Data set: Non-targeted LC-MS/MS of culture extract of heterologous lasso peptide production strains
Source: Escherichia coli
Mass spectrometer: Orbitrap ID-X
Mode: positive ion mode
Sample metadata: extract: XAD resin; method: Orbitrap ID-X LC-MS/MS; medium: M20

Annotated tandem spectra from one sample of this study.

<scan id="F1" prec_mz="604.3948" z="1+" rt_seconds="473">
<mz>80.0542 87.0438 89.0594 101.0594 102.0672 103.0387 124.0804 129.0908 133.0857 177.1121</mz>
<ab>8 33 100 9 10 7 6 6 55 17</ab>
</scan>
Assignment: C27H58NO13+; most likely C27H54O13 as [M+NH4]+. No structure assigned. (p = 0.93).
Candidates for C27H54O13 [M+NH4]+, with the chance of each: COCCOCCOCCOCCOCCOCCOCCOCCOCCOCCOCC(=O)OC(C)(C)C: 0.10; not listed: 0.90
Fragment ions: 87.0438: C4H7O2+; 89.0594: C4H9O2+; 101.0594: C5H9O2+; 103.0387: C4H7O3+; 129.0908: C7H13O2+; 177.1121: C8H17O4+

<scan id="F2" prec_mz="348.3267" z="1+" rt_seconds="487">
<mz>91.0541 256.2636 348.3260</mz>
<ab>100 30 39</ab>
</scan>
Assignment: C23H42NO+; most likely C23H42NO as [M]+. No structure assigned. Class: Benzene and substituted derivatives. (p = 0.90).
Candidates for C23H42NO [M]+, with the chance of each: CCCCCCCCCCCCC(O)C[N+](C)(C)Cc1ccccc1 (in silico): 0.16; not listed: 0.84
Fragment ions: 91.0541: C7H7+; 256.2636: C16H34NO+ loss of C7H8; 348.3260: precursor

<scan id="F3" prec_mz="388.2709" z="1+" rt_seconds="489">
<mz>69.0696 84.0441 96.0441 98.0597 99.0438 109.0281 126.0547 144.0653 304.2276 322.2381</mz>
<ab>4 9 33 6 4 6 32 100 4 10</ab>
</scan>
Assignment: Composition C20H38NO6+; not identified further. (p = 0.96).
Fragment ions: 84.0441: C4H6NO+; 96.0441: C5H6NO+; 98.0597: C5H8NO+; 109.0281: C6H5O2+; 126.0547: C6H8NO2+; 144.0653: C6H10NO3+; 322.2381: C19H32NO3+ loss of CH6O3

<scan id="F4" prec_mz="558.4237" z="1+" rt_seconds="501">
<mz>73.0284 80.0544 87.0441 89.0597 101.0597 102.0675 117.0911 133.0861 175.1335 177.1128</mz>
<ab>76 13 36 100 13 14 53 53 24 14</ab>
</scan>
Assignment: C27H60NO10+; most likely C27H56O10 as [M+NH4]+. No structure assigned. (p = 0.97).
Fragment ions: 73.0284: C3H5O2+; 87.0441: C4H7O2+; 89.0597: C4H9O2+; 101.0597: C5H9O2+; 117.0911: C6H13O2+; 175.1335: C9H19O3+; 177.1128: C8H17O4+

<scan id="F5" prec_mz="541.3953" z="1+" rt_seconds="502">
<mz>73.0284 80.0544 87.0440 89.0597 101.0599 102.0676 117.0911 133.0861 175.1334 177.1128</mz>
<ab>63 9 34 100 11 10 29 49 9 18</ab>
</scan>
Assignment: Composition C27H57O10+; not identified further. (p = 0.98).
Fragment ions: 73.0284: C3H5O2+; 87.0440: C4H7O2+; 89.0597: C4H9O2+; 101.0599: C5H9O2+; 117.0911: C6H13O2+; 175.1334: C9H19O3+; 177.1128: C8H17O4+

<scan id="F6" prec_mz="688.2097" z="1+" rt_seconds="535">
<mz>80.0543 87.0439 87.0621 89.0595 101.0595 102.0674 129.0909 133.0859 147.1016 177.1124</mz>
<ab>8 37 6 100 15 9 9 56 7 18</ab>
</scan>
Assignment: Formula C29H34O18 ([M+NH4]+), rings plus double bonds: 13. No structure assigned.
Fragment ions: 87.0439: C4H7O2+; 89.0595: C4H9O2+; 101.0595: C5H9O2+; 129.0909: C7H13O2+; 147.1016: C7H15O3+; 177.1124: C8H17O4+

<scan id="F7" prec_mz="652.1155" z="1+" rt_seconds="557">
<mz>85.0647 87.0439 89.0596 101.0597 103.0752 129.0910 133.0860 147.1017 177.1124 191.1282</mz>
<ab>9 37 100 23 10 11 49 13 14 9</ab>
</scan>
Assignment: Formula C27H22O18 ([M+NH4]+), rings plus double bonds: 17. No structure assigned.
Fragment ions: 85.0647: C5H9O+; 87.0439: C4H7O2+; 89.0596: C4H9O2+; 101.0597: C5H9O2+; 103.0752: C5H11O2+; 129.0910: C7H13O2+; 147.1017: C7H15O3+

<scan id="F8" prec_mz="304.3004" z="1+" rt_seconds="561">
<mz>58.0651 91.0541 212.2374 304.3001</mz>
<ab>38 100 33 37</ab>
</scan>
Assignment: [M]+ of C21H38N: Benzododecinium, CCCCCCCCCCCC[N+](C)(C)Cc1ccccc1, or an isomer much like it. (p = 0.97).
Candidates for C21H38N [M]+, with the chance of each: Benzododecinium, CCCCCCCCCCCC[N+](C)(C)Cc1ccccc1: 0.97; not listed: 0.03
Fragment ions: 58.0651: C3H8N+; 91.0541: C7H7+; 212.2374: C14H30N+ loss of C7H8; 304.3001: precursor

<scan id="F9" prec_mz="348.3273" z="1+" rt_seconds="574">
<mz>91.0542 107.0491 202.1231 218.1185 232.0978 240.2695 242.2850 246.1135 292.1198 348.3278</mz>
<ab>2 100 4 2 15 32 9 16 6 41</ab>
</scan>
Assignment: Composition C23H42NO+; not identified further. (p = 0.99).
Candidates for C23H42NO [M]+, with the chance of each: CCCCCCCCCCCCCC[N+](C)(C)Cc1cccc(O)c1 (in silico): 0.08; CCCCCCCCCCCCCC[N+](C)(C)C(O)c1ccccc1 (in silico): 0.04; not listed: 0.88
Fragment ions: 107.0491: C7H7O+; 240.2695: C16H34N+ loss of C7H8O; 242.2850: C16H36N+ loss of C7H6O; 348.3278: precursor

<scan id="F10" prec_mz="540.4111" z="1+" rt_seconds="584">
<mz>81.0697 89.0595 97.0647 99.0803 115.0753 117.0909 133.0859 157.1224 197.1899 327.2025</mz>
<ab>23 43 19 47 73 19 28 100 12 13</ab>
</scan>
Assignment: C27H58NO9+; most likely C27H54O9 as [M+NH4]+. No structure assigned. (p = 0.93).
Candidates for C27H54O9 [M+NH4]+, with the chance of each: C=CCOCC(C)OCC(C)OCC(C)OCC(C)OCC(C)OCC(C)OCC(C)OCC(C)O (in silico): 0.20; not listed: 0.80
Fragment ions: 81.0697: C6H9+; 89.0595: C4H9O2+; 97.0647: C6H9O+; 99.0803: C6H11O+; 115.0753: C6H11O2+; 117.0909: C6H13O2+; 157.1224: C9H17O2+; 197.1899: C13H25O+; 327.2025: C14H31O8+

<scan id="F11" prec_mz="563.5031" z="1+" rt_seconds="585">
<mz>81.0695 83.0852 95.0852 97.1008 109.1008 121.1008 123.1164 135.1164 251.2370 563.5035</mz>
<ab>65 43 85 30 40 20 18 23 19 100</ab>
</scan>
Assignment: Tentative composition C36H67O4+.
Fragment ions: 81.0695: C6H9+; 83.0852: C6H11+; 95.0852: C7H11+; 97.1008: C7H13+; 109.1008: C8H13+; 121.1008: C9H13+; 123.1164: C9H15+; 135.1164: C10H15+; 251.2370: C17H31O+; 563.5035: precursor

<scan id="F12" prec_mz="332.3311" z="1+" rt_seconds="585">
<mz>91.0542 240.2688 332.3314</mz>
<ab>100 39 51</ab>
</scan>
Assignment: [M]+ of C23H42N: Benzyl-dimethyl-tetradecylammonium, CCCCCCCCCCCCCC[N+](C)(C)Cc1ccccc1, or an isomer much like it. Class: Benzene and substituted derivatives. (p = 0.97).
Candidates for C23H42N [M]+, with the chance of each: Benzyl-dimethyl-tetradecylammonium, CCCCCCCCCCCCCC[N+](C)(C)Cc1ccccc1: 0.97; not listed: 0.03
Fragment ions: 91.0542: C7H7+; 240.2688: C16H34N+ loss of C7H8; 332.3314: precursor

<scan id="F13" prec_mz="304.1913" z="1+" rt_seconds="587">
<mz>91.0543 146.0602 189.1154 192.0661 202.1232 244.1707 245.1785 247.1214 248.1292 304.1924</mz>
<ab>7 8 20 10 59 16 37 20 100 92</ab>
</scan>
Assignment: Composition C18H26NO3+; not identified further. (p = 1.00).
Fragment ions: 91.0543: C7H7+; 146.0602: C9H8NO+ loss of C9H18O2; 189.1154: C12H15NO+•; 192.0661: C10H10NO3+ loss of C8H16; 202.1232: C13H16NO+ loss of C5H10O2; 245.1785: C16H23NO+•; 247.1214: C14H17NO3+•; 248.1292: C14H18NO3+ loss of C4H8; 304.1924: precursor

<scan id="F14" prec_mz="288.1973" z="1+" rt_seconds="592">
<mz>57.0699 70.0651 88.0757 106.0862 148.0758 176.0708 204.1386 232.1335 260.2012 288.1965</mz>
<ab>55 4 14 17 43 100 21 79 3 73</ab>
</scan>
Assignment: Composition C18H26NO2+; not identified further. (p = 1.00).
Fragment ions: 57.0699: C4H9+; 88.0757: C4H10NO+; 106.0862: C4H12NO2+ loss of C14H14; 148.0758: C9H10NO+ loss of C9H16O; 176.0708: C10H10NO2+ loss of C8H16; 204.1386: C13H18NO+ loss of C5H8O; 232.1335: C14H18NO2+ loss of C4H8; 288.1965: precursor

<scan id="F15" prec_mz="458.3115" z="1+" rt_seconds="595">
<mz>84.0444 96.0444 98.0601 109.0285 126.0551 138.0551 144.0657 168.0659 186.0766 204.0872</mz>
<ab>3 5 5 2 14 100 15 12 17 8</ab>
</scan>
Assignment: Composition C24H44NO7+; not identified further. (p = 0.98).
Fragment ions: 96.0444: C5H6NO+; 98.0601: C5H8NO+; 126.0551: C6H8NO2+; 138.0551: C7H8NO2+; 144.0657: C6H10NO3+; 168.0659: C8H10NO3+; 186.0766: C8H12NO4+; 204.0872: C8H14NO5+

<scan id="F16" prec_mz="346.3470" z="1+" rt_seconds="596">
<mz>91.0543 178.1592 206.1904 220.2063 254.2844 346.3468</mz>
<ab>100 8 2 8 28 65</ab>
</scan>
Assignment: C24H44N+; most likely C24H44N as [M]+. No structure assigned. (p = 0.93).
Candidates for C24H44N [M]+, with the chance of each: benzyl-dimethyl-pentadecylazanium, CCCCCCCCCCCCCCC[N+](C)(C)Cc1ccccc1: 0.45; benzyl-bis(2-ethylhexyl)-methylazanium, CCCCC(CC)C[N+](C)(Cc1ccccc1)CC(CC)CCCC: 0.03; not listed: 0.52
Fragment ions: 91.0543: C7H7+; 178.1592: C12H20N+ loss of C12H24; 220.2063: C15H26N+ loss of C9H18; 254.2844: C17H36N+ loss of C7H8; 346.3468: precursor

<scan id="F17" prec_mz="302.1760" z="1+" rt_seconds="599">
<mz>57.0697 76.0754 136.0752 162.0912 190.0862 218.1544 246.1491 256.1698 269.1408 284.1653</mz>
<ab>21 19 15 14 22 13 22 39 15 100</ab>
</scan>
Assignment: Composition C18H24NO3+; not identified further. (p = 1.00).
Fragment ions: 57.0697: C4H9+; 76.0754: C3H10NO+; 136.0752: C8H10NO+ loss of C10H14O2; 162.0912: C10H12NO+ loss of C8H12O2; 190.0862: C11H12NO2+ loss of C7H12O; 218.1544: C14H20NO+ loss of C4H4O2; 246.1491: C15H20NO2+ loss of C3H4O; 256.1698: C17H22NO+ loss of CH2O2; 269.1408: C17H19NO2+•; 284.1653: C18H22NO2+ loss of H2O

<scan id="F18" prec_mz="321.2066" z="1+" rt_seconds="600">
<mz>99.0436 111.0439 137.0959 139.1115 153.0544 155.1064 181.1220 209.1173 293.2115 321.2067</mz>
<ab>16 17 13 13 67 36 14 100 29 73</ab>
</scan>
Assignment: C19H29O4+; most likely C19H28O4 as [M+H]+. No structure assigned. (p = 0.91).
Fragment ions: 99.0436: C5H7O2+; 111.0439: C6H7O2+; 137.0959: C9H13O+ loss of C10H16O3; 139.1115: C9H15O+ loss of C10H14O3; 153.0544: C8H9O3+ loss of C11H20O; 155.1064: C9H15O2+ loss of C10H14O2; 181.1220: C11H17O2+ loss of C8H12O2; 209.1173: C12H17O3+ loss of C7H12O; 293.2115: C18H29O3+ loss of CO; 321.2067: precursor

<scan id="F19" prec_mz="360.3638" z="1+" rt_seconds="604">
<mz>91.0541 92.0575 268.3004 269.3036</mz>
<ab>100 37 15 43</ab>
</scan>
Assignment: [M]+ of C25H46N: Cetalkonium, CCCCCCCCCCCCCCCC[N+](C)(C)Cc1ccccc1, or an isomer much like it. (p = 0.92).
Candidates for C25H46N [M]+, with the chance of each: Cetalkonium, CCCCCCCCCCCCCCCC[N+](C)(C)Cc1ccccc1: 0.92; not listed: 0.08
Fragment ions: 91.0541: C7H7+; 268.3004: C18H38N+ loss of C7H8

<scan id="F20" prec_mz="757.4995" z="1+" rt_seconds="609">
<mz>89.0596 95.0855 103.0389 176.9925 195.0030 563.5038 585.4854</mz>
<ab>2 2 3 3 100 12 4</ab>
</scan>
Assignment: C39H75NaO10P+; most likely C39H75O10P as [M+Na]+. No structure assigned. Class: Glycerophospholipids. (p = 0.97).
Fragment ions: 195.0030: C3H9NaO6P+; 563.5038: C36H67O4+ loss of C3H8NaO6P; 585.4854: C36H66NaO4+ loss of C3H9O6P

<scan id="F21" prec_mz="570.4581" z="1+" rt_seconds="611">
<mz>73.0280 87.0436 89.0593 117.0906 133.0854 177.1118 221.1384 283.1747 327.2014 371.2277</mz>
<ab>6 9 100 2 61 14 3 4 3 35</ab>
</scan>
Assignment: C29H64NO9+; most likely C29H60O9 as [M+NH4]+. No structure assigned. (p = 0.95).
Candidates for C29H60O9 [M+NH4]+, with the chance of each: CCCCCCCCCCCC(C)OCCOCCOCCOCCOCCOCCOCCOCCO: 0.26; CCCCCCCCCCCCCOCCOCCOCCOCCOCCOCCOCCOCCO: 0.14; CCCCCCCCCCC(CC)OCCOCCOCCOCCOCCOCCOCCOCCO (in silico): 0.04; CCCCCCC(CCCCCC)OCCOCCOCCOCCOCCOCCOCCOCCO (in silico): 0.03; not listed: 0.53
Fragment ions: 73.0280: C3H5O2+; 87.0436: C4H7O2+; 89.0593: C4H9O2+; 177.1118: C8H17O4+; 283.1747: C12H27O7+; 371.2277: C16H35O9+ loss of C13H29N

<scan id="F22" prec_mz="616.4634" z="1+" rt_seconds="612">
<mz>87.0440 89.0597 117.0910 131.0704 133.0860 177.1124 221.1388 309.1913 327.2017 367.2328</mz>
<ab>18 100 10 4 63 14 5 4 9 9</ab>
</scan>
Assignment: Level 3: related to the [M+NH4]+ ion of Polidocanol, CCCCCCCCCCCCOCCOCCOCCOCCOCCOCCOCCOCCOCCO, with +O (+15.9949 Da). Ion C30H66NO11+, neutral C30H62O11. The link is tentative.
Fragment ions: 87.0440: C4H7O2+; 89.0597: C4H9O2+; 117.0910: C6H13O2+; 131.0704: C6H11O3+; 177.1124: C8H17O4+; 221.1388: C10H21O5+; 309.1913: C14H29O7+; 327.2017: C14H31O8+

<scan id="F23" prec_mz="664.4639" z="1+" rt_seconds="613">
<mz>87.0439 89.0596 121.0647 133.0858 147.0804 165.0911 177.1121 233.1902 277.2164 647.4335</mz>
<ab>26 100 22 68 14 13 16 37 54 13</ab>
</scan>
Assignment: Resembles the [M+NH4]+ spectrum of Nonoxynol-9 (CCCCCCCCCc1ccc(OCCOCCOCCOCCOCCOCCOCCOCCOCCO)cc1, m/z 634.4525); the precursor differs by +CH2O. So [M+NH4]+ of C34H62O11. Treat the relationship as a lead only.
Fragment ions: 87.0439: C4H7O2+; 89.0596: C4H9O2+; 121.0647: C8H9O+; 147.0804: C10H11O+; 165.0911: C10H13O2+; 177.1121: C8H17O4+; 277.2164: C18H29O2+

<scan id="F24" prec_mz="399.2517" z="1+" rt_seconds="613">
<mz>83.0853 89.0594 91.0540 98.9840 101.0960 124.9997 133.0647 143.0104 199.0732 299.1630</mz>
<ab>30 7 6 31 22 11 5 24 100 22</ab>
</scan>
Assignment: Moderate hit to Tri(butoxyethyl)phosphate, O(CCOCCCC)P(=O)(OCCOCCCC)OCCOCCCC; C18H39O7P as [M+H]+. The formula is firmer than the structure.
Fragment ions: 83.0853: C6H11+; 98.9840: H4O4P+; 101.0960: C6H13O+; 124.9997: C2H6O4P+; 143.0104: C2H8O5P+; 199.0732: C6H16O5P+; 299.1630: C12H28O6P+ loss of C6H12O

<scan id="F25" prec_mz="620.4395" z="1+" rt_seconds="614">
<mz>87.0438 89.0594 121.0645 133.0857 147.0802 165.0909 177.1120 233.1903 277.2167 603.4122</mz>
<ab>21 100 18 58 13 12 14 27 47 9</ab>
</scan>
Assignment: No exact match. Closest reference: Nonoxynol-9, CCCCCCCCCc1ccc(OCCOCCOCCOCCOCCOCCOCCOCCOCCO)cc1 ([M+NH4]+ 634.4525), shifted by -14.0157 (-CH2). That gives C32H58O10 ([M+NH4]+). Reads as one CH2 fewer (demethylated form or lower homolog). The link is tentative.
Fragment ions: 87.0438: C4H7O2+; 89.0594: C4H9O2+; 121.0645: C8H9O+; 147.0802: C10H11O+; 165.0909: C10H13O2+; 177.1120: C8H17O4+; 233.1903: C16H25O+; 277.2167: C18H29O2+; 603.4122: C32H59O10+ loss of NH3

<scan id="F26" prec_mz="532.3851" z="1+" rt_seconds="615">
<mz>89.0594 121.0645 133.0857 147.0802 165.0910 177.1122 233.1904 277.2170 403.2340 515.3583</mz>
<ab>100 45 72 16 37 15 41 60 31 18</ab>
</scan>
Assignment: Composition C28H54NO8+; not identified further. (p = 1.00).
Fragment ions: 121.0645: C8H9O+; 147.0802: C10H11O+; 165.0910: C10H13O2+; 233.1904: C16H25O+; 277.2170: C18H29O2+; 403.2340: C20H35O8+ loss of C8H19N; 515.3583: C28H51O8+ loss of NH3

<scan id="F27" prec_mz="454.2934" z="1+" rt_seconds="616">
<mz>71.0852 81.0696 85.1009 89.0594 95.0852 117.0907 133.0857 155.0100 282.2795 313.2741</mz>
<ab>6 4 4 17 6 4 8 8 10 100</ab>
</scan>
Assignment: [M+H]+ of LPE 16:0, C21H44NO7P (rule-based lipid annotation).
Fragment ions: 71.0852: C5H11+; 85.1009: C6H13+; 89.0594: C4H9O2+; 95.0852: C7H11+; 117.0907: C6H13O2+; 155.0100: C3H8O5P+; 282.2795: C18H36NO+ loss of C3H9O6P; 313.2741: C19H37O3+ loss of C2H8NO4P

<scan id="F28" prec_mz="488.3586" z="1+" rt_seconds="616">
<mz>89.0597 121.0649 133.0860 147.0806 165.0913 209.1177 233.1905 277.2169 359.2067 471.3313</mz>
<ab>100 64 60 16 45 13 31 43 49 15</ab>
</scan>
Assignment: Composition C26H50NO7+; not identified further. Class: Benzene and substituted derivatives. (p = 1.00).
Fragment ions: 121.0649: C8H9O+; 147.0806: C10H11O+; 165.0913: C10H13O2+; 209.1177: C12H17O3+; 233.1905: C16H25O+; 359.2067: C18H31O7+ loss of C8H19N; 471.3313: C26H47O7+ loss of NH3

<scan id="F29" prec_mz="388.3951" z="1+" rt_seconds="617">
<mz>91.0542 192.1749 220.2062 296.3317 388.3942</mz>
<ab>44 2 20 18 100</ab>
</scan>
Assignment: Composition C27H50N+; not identified further. (p = 1.00).
Fragment ions: 91.0542: C7H7+; 192.1749: C13H22N+ loss of C14H28; 220.2062: C15H26N+ loss of C12H24; 296.3317: C20H42N+ loss of C7H8; 388.3942: precursor

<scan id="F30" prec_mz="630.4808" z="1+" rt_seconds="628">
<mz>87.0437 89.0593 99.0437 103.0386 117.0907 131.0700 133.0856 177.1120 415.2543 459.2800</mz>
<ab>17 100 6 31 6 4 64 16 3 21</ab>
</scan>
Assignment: C31H68NO11+; most likely C31H64O11 as [M+NH4]+. No structure assigned. Class: Organooxygen compounds. (p = 0.97).
Candidates for C31H64O11 [M+NH4]+, with the chance of each: CCCCCCCCCCCOCCOCCOCCOCCOCCOCCOCCOCCOCCOCCO: 0.13; CCCCCCCCCC(C)OCCOCCOCCOCCOCCOCCOCCOCCOCCOCCO (in silico): 0.03; not listed: 0.84
Fragment ions: 87.0437: C4H7O2+; 89.0593: C4H9O2+; 99.0437: C5H7O2+; 103.0386: C4H7O3+; 117.0907: C6H13O2+; 131.0700: C6H11O3+; 177.1120: C8H17O4+; 459.2800: C20H43O11+ loss of C11H25N
